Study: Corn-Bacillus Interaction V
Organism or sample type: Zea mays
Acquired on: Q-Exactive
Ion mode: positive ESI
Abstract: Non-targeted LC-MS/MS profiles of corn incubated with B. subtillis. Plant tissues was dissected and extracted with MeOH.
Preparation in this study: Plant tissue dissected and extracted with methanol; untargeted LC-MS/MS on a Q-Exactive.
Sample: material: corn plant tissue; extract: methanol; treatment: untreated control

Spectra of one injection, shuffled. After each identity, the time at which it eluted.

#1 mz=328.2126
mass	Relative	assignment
81.071	47	C6H9+
88.076	27
90.977	23
93.070	43	C7H9+
95.086	42	C7H11+
105.070	191	C8H9+
107.087	22
108.082	21
109.102	19
111.081	23
119.087	44	C9H11+
122.060	116	C7H8NO+
123.118	20
124.088	53
128.107	133	C7H14NO+
137.098	50
138.056	23
140.073	61
148.076	109	C9H10NO+ (C8H20O4 lost)
166.050	949	C8H8NO3+ (C9H22O2 lost)
173.119	20
202.110	21
232.173	54
250.148	74
250.180	123	C15H24NO2+ (C2H6O3 lost)
260.164	80	C16H22NO2+ (CH8O3 lost)
264.164	106
278.180	63
282.206	153	C16H28NO3+ (CH2O2 lost)
286.237	116
292.194	28
310.168	64
310.201	1000	C17H28NO4+ (H2O lost)
311.204	227
312.258	78
313.117	100
#2 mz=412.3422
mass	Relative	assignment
81.069	14
83.085	10
84.080	14
88.112	36
97.100	10
107.085	10
142.123	30
158.154	18
166.122	21
184.133	35
198.149	28
198.185	130	C12H24NO+
199.189	20
212.165	17
254.211	162	C15H28NO2+ (C9H18O2 lost)
255.215	35
257.230	11
268.227	62	C16H30NO2+ (C8H16O2 lost)
269.230	11
270.241	11
284.257	13
286.237	1000	C16H32NO3+ (C8H14O lost)
287.240	180
288.243	12
382.332	11
394.331	44	C24H44NO3+ (H2O lost)
395.334	12
412.343	170	precursor
#3 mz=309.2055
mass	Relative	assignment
79.054	374	C6H7+
81.070	950	C6H9+
91.054	456	C7H7+
93.070	536	C7H9+
95.049	348	C6H7O+
95.086	580	C7H11+
97.066	237	C6H9O+
97.102	240	C7H13+
105.070	388	C8H9+
107.086	638	C8H11+
109.065	447	C7H9O+
109.101	464	C8H13+
111.044	339	C6H7O2+ (C12H22O2 lost)
111.082	257
113.060	617	C6H9O2+ (C12H20O2 lost)
119.086	554	C9H11+ (C9H18O4 lost)
121.101	367	C9H13+ (C9H16O4 lost)
125.096	297	C8H13O+ (C10H16O3 lost)
131.086	416	C10H11+ (C8H18O4 lost)
133.101	644	C10H13+ (C8H16O4 lost)
135.082	398
135.118	302
137.098	245
145.101	516	C11H13+ (C7H16O4 lost)
147.080	297	C10H11O+ (C8H18O3 lost)
147.117	289	C11H15+ (C7H14O4 lost)
161.134	230
163.112	392	C11H15O+ (C7H14O3 lost)
171.119	229
173.135	244
181.124	255
273.185	498	C18H25O2+ (2 H2O lost)
275.200	644
277.217	305
291.195	1000	C18H27O3+ (H2O lost)
292.203	273
#4 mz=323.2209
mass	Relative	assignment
79.054	405	C6H7+
81.070	1000	C6H9+
83.086	462	C6H11+
91.054	304	C7H7+
93.070	592	C7H9+
95.049	340	C6H7O+
95.085	514	C7H11+
97.101	296	C7H13+
105.070	382	C8H9+
107.085	548	C8H11+
109.065	323	C7H9O+
109.101	339	C8H13+
119.086	460	C9H11+
121.101	471	C9H13+
123.081	381	C8H11O+
125.096	308	C8H13O+ (C11H18O3 lost)
131.087	356
133.101	544	C10H13+ (C9H18O4 lost)
135.117	358	C10H15+ (C9H16O4 lost)
137.096	212	C9H13O+ (C10H18O3 lost)
145.101	379	C11H13+ (C8H18O4 lost)
147.081	219	C10H11O+ (C9H20O3 lost)
147.117	313	C11H15+ (C8H16O4 lost)
149.096	278	C10H13O+ (C9H18O3 lost)
151.112	198	C10H15O+ (C9H16O3 lost)
159.117	304	C12H15+ (C7H16O4 lost)
161.096	250	C11H13O+ (C8H18O3 lost)
163.112	316	C11H15O+ (C8H16O3 lost)
171.119	216
227.179	233
245.190	246
263.200	247
273.185	797
275.200	324	C18H27O2+ (CH4O2 lost)
291.195	812
305.216	333
#5 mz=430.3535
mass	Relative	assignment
79.055	28
81.071	91	C6H9+
88.112	66	C5H14N+
93.071	72	C7H9+
95.086	30
105.070	614	C8H9+
109.102	35
113.000	181
119.087	28
121.065	202	C8H9O+
121.102	38
123.118	39
130.123	429	C7H16NO+
133.066	81
145.103	32
149.098	71
169.028	212
170.031	80
200.203	31
230.211	233	C13H28NO2+
231.216	29
254.211	223	C15H28NO2+ (C9H20O3 lost)
255.217	28
261.226	84
262.225	128
264.161	70
268.231	104
286.237	1000	C16H32NO3+ (C8H16O2 lost)
287.240	231
349.175	98
367.183	54
387.185	34
395.247	32
412.342	456	C24H46NO4+ (H2O lost)
413.204	35
413.345	139
#6 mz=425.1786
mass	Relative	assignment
79.055	29
81.071	55	C6H9+
82.002	20
83.904	20
85.077	23
90.977	44
93.070	27
95.086	23
105.071	38
107.086	29
109.102	30
119.086	25
121.066	31
140.071	31
163.040	34
203.056	41	C8H11O6+
220.937	32
232.931	90
243.048	166
245.067	139	C10H13O7+ (C9H17NaO2 lost)
250.940	81
271.045	36
282.171	36
287.037	1000	C9H12NaO9+ (C10H18 lost)
288.042	91
289.052	974	C9H14NaO9+ (C10H16 lost)
290.061	122
319.064	24
367.186	123
392.200	30
425.176	683	precursor
#7 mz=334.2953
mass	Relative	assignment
79.055	104	C6H7+
81.070	455	C6H9+
83.086	238	C6H11+
91.055	99	C7H7+
93.071	252	C7H9+
95.086	531	C7H11+
97.102	84	C7H13+
105.071	191	C8H9+
107.086	164	C8H11+
109.102	331	C8H13+
111.081	116	C7H11O+
119.087	69	C9H11+
121.066	73	C8H9O+
121.102	119	C9H13+
123.081	84	C8H11O+
123.118	202
125.097	63	C8H13O+
133.102	63	C10H13+
143.096	62
151.077	319
152.072	75
173.120	273
187.135	98
189.130	83
202.110	98
203.130	97
204.936	109
207.141	107
235.171	81
280.267	257
291.199	97
298.274	393	C18H36NO2+ (2 H2O lost)
299.280	94
316.285	1000	C18H38NO3+ (H2O lost)
317.288	350
334.295	801	precursor
#8 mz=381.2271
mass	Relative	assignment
80.949	11
81.070	62	C6H9+
83.086	14
87.045	12
87.081	13
91.055	13
93.071	34	C7H9+
95.050	11
95.086	39	C7H11+
105.071	37	C8H9+
107.087	14
109.066	13
109.102	17	C8H13+
119.087	18
121.102	12
123.082	11
131.086	16	C10H11+
133.102	17	C10H13+
135.081	15
135.118	10
145.103	14
147.118	19
149.098	16
159.118	15
163.113	10
223.133	10
229.079	10
239.129	47	C13H19O4+ (C8H14O2 lost)
275.204	15
283.126	39
288.127	10
332.228	15
363.214	390	C21H31O5+ (H2O lost)
364.217	81
365.238	15
381.225	1000	precursor
#9 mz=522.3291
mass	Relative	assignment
79.054	231	C6H7+
81.070	280	C6H9+
91.055	183	C7H7+
93.070	233	C7H9+
95.086	250	C7H11+
97.066	160
97.101	215	C7H13+
105.070	274	C8H9+
107.086	899	C8H11+
109.101	237	C8H13+
119.086	243	C9H11+
121.065	366	C8H9O+
121.101	221	C9H13+
125.096	483	C8H13O+
131.087	163
133.101	324	C10H13+
135.082	167
135.118	177
145.103	200
147.117	257	C11H15+
149.133	234	C11H17+
159.117	256	C12H15+
163.113	167
173.119	270	C12H15N+•
187.135	237	C13H17N+•
195.138	334	C12H19O2+
198.089	297	C10H14O4+•
203.128	445	C10H19O4+
227.165	279	C13H23O3+
257.191	303	C18H25O+
275.200	1000	C18H27O2+
276.203	248
289.216	353
307.227	225
313.118	286
447.356	176
#10 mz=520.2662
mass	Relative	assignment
79.054	87	C6H7+
81.070	205	C6H9+
83.086	41	C6H11+
88.040	48	C3H6NO2+
91.055	42	C7H7+
93.070	149	C7H9+
95.086	219	C7H11+
97.066	14
97.102	17
105.070	62	C8H9+
107.087	78	C8H11+
109.101	97	C8H13+
110.105	14
119.086	62	C9H11+
121.101	93	C9H13+
123.118	46
131.087	34
133.103	53
135.118	42
140.070	18
145.103	37
147.118	35
149.133	14
159.118	19
166.052	13
184.073	94	C5H15NO4P+
329.213	17
335.219	47	C20H31O4+ (C4H12NO5P lost)
335.258	1000	C21H35O3+ (C3H8NO6P lost)
336.261	277
337.270	20
347.218	104
348.223	26
353.066	38
360.188	18
447.353	16
#11 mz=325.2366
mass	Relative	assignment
79.055	272	C6H7+
81.070	591	C6H9+
83.049	261	C5H7O+
83.086	375	C6H11+
91.054	308	C7H7+
93.070	484	C7H9+
95.049	308	C6H7O+
95.086	529	C7H11+
97.101	366	C7H13+
98.984	424
99.080	310	C6H11O+
105.070	268	C8H9+
107.086	505	C8H11+
109.101	641	C8H13+
111.081	214	C7H11O+
117.070	223	C9H9+
119.086	354	C9H11+
121.101	340	C9H13+
123.117	271	C9H15+
125.096	424	C8H13O+
131.086	284	C10H11+ (C9H22O4 lost)
133.101	943	C10H13+ (C9H20O4 lost)
135.117	241	C10H15+ (C9H18O4 lost)
145.102	289	C11H13+ (C8H20O4 lost)
149.096	335	C10H13O+ (C9H20O3 lost)
151.112	623	C10H15O+ (C9H18O3 lost)
163.112	566	C11H15O+ (C8H18O3 lost)
177.127	221	C12H17O+ (C7H16O3 lost)
193.122	260	C12H17O2+ (C7H16O2 lost)
195.138	226	C12H19O2+ (C7H14O2 lost)
257.189	220	C18H25O+ (CH8O3 lost)
275.200	655	C18H27O2+ (CH6O2 lost)
291.196	382	C18H27O3+ (CH6O lost)
293.211	1000	C18H29O3+ (CH4O lost)
294.211	279
307.231	350
#12 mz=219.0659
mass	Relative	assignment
90.977	46
135.044	20
172.953	12
176.047	113	C10H8O3+•
177.050	17
191.070	955	C11H11O3+ (CO lost)
192.074	132
219.065	1000	precursor
#13 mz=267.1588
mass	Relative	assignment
79.055	45	C6H7+ (C9H16O4 lost)
81.070	135	C6H9+ (C9H14O4 lost)
83.086	19
91.055	33
93.071	46	C7H9+ (C8H14O4 lost)
95.086	70	C7H11+ (C8H12O4 lost)
107.086	144	C8H11+ (C7H12O4 lost)
109.066	48	C7H9O+ (C8H14O3 lost)
109.102	52	C8H13+ (C7H10O4 lost)
111.044	105	C6H7O2+ (C9H16O2 lost)
119.086	66	C9H11+ (C6H12O4 lost)
121.103	32
123.118	45
125.060	57	C7H9O2+ (C8H14O2 lost)
133.103	32
135.118	18
137.060	1000	C8H9O2+ (C7H14O2 lost)
138.063	100
147.118	17
149.097	17
151.077	30
161.098	37
161.133	19
168.102	60
175.148	86	C13H19+ (C2H4O4 lost)
185.133	82	C14H17+ (CH6O4 lost)
195.119	18
203.143	93	C14H19O+ (CH2O2 + H2O lost)
213.127	73	C15H17O+ (3 H2O lost)
221.154	57	C14H21O2+ (CH2O2 lost)
231.141	45
236.167	17
249.125	17
249.148	307	C15H21O3+ (H2O lost)
250.152	61
267.163	359
#14 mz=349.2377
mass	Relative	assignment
79.054	92	C6H7+
81.070	207	C6H9+
83.049	74	C5H7O+
90.978	67
91.054	127	C7H7+
93.070	220	C7H9+
95.086	185	C7H11+
105.070	210	C8H9+
107.050	62	C7H7O+
107.086	150	C8H11+
109.065	95	C7H9O+
109.101	116	C8H13+
117.070	84	C9H9+
119.086	167	C9H11+
121.065	77	C8H9O+
121.101	129	C9H13+
131.086	142	C10H11+
133.101	217	C10H13+
135.118	89
137.060	88	C8H9O2+
145.101	169	C11H13+
147.117	172	C11H15+
149.097	87	C10H13O+
149.135	64
151.112	120	C10H15O+ (C11H18O3 lost)
159.119	114
161.135	70
163.112	107	C11H15O+ (C10H18O3 lost)
173.133	97	C13H17+ (C8H16O4 lost)
175.114	60
219.141	67
257.190	168	C18H25O+ (C3H8O3 lost)
275.200	1000	C18H27O2+ (C3H6O2 lost)
276.204	232
293.210	87	C18H29O3+ (C3H4O lost)
349.239	298	precursor
#15 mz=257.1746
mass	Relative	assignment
79.055	327	C6H7+ (C8H18O4 lost)
81.070	1000	C6H9+ (C8H16O4 lost)
84.961	96
85.066	250	C5H9O+ (C9H16O3 lost)
91.055	104	C7H7+ (C7H18O4 lost)
93.071	255	C7H9+ (C7H16O4 lost)
95.086	881	C7H11+ (C7H14O4 lost)
97.065	375	C6H9O+ (C8H16O3 lost)
97.102	86	C7H13+ (C7H12O4 lost)
105.071	292
107.049	596	C7H7O+ (C7H18O3 lost)
107.087	215	C8H11+ (C6H14O4 lost)
109.102	112	C8H13+ (C6H12O4 lost)
111.045	200	C6H7O2+ (C8H18O2 lost)
119.087	273
121.101	972	C9H13+ (C5H12O4 lost)
125.097	92	C8H13O+ (C6H12O3 lost)
131.087	113
135.117	553	C10H15+ (C4H10O4 lost)
140.068	495
145.101	546	C11H13+ (C3H12O4 lost)
147.119	207
149.098	307
152.073	87
155.087	92
163.112	981	C11H15O+ (C3H10O3 lost)
165.129	169
173.096	445	C12H13O+ (C2H12O3 lost)
181.123	335	C11H17O2+ (C3H8O2 lost)
191.107	744	C12H15O2+ (C2H10O2 lost)
209.120	86
227.128	558	C12H19O4+ (C2H6 lost)
230.120	161
240.198	141
241.148	264
257.177	376	precursor
#16 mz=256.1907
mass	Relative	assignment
81.071	15
83.086	52	C6H11+ (C8H15NO3 lost)
84.960	20
85.065	48	C5H9O+ (C9H17NO2 lost)
86.061	15
91.054	19
93.071	16
95.086	15
98.061	16
108.081	27
109.101	31
115.113	22
121.101	27
122.060	133	C7H8NO+ (C7H18O2 lost)
136.076	35
140.070	115	C7H10NO2+ (C7H16O lost)
153.128	18
158.930	16
169.122	39
176.941	15
178.159	218	C12H20N+ (C2H6O3 lost)
179.162	33
193.125	14
196.170	45	C12H22NO+ (C2H4O2 lost)
204.934	18
206.154	112	C13H20NO+ (CH6O2 lost)
207.158	21
210.185	178	C13H24NO+ (CH2O2 lost)
211.188	30
225.115	16
229.133	26
232.928	36
238.180	1000	C14H24NO2+ (H2O lost)
239.183	204
250.938	26
256.191	23	precursor
#17 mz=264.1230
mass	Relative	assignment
80.050	30
81.071	91	C6H9+ (C8H9NO4 lost)
83.087	34
84.082	22
84.960	23
87.044	341	C4H7O2+ (C10H11NO2 lost)
88.010	21
91.055	21
91.868	23
95.049	33
95.086	36
102.093	50	C5H12NO+ (C9H6O3 lost)
105.071	47	C8H9+ (C6H9NO4 lost)
107.086	42	C8H11+ (C6H7NO4 lost)
109.102	30
121.103	23
123.118	47
128.954	24
134.098	31
143.096	31
145.051	25
150.045	26
150.056	44
164.072	22
166.052	131
169.103	30
178.052	102
191.070	224	C11H11O3+ (C3H7NO lost)
202.110	55
219.066	1000	C12H11O4+ (C2H7N lost)
219.117	107
220.072	148	C12H12O4+•
232.100	113
243.105	27

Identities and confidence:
1 (328.2126): Composition C17H30NO5+; not identified further. RT 3.32 min.
2 (412.3422): Best ion formula, uncertain: C24H46NO4+. RT 4.77 min.
3 (309.2055): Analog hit: FA 18:2;O3 | [M+H-2H2O]+ | delta +15.9949 | +O. That gives C18H29O4+. Treat the relationship as a lead only. RT 4.48 min.
4 (323.2209): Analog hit: FA 18:3;O2 | [M+H-H2O]+ | delta +30.0106 | +CH2O. Ion formula C19H31O4+. Treat the relationship as a lead only. RT 4.78 min.
5 (430.3535): Ion C24H48NO5+; neutral C24H47NO5, RDBE 2; structure open. RT 4.46 min.
6 (425.1786): C19H30NaO9+; most likely C19H30O9 as [M+Na]+. No structure assigned. RT 3.59 min.
Chance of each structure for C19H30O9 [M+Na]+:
C=CC(C)(CCC=C(C)C)OC1OC(COC(=O)CC(=O)O)C(O)C(O)C1O: 0.49
CC(C)=CCCC(C)=CCOC1OC(COC(=O)CC(=O)O)C(O)C(O)C1O: 0.18
something else: 0.33
7 (334.2953): C18H40NO4+; most likely C18H39NO4 as [M+H]+. No structure assigned. RT 4.14 min.
8 (381.2271): Best formula C21H32O6 as [M+H]+; not identified further. RT 4.29 min.
9 (522.3291): Composition C25H48NO10+; not identified further. RT 3.75 min.
10 (520.2662): Composition C24H43NO9P+; not identified further. Class: Glycerophospholipids. RT 4.76 min.
11 (325.2366): C19H33O4+; most likely C19H32O4 as [M+H]+. No structure assigned. Class: Fatty Acyls. RT 4.90 min.
12 (219.0659): C12H11O4+; most likely C12H10O4 as [M+H]+. No structure assigned. RT 3.28 min.
Chance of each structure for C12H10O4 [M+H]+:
4-hydroxy-7-methoxy-3-methylnaphthalene-1,2-dione, COc1ccc2c(c1)C(=O)C(=O)C(C)=C2O: 0.09
5-hydroxy-2-methoxy-7-methylnaphthalene-1,4-dione, COC1=CC(=O)c2c(O)cc(C)cc2C1=O: 0.05
8-Hydroxy-2-methoxy-6-methyl-1,4-naphthoquinone, COC1=CC(=O)c2cc(C)cc(O)c2C1=O: 0.04
something else: 0.82
13 (267.1588): Composition C15H23O4+; not identified further. RT 4.49 min.
14 (349.2377): Composition C21H33O4+; not identified further. RT 4.63 min.
Chance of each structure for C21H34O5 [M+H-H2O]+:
CCC=CCC1C(=O)C=CC1CCCCCCCC(=O)OCC(O)CO: 0.38
something else: 0.62
15 (257.1746): Composition C14H25O4+; not identified further. RT 3.53 min.
16 (256.1907): C14H26NO3+; most likely C14H25NO3 as [M+H]+. No structure assigned. RT 3.79 min.
17 (264.1230): Composition C14H18NO4+; not identified further. RT 3.31 min.
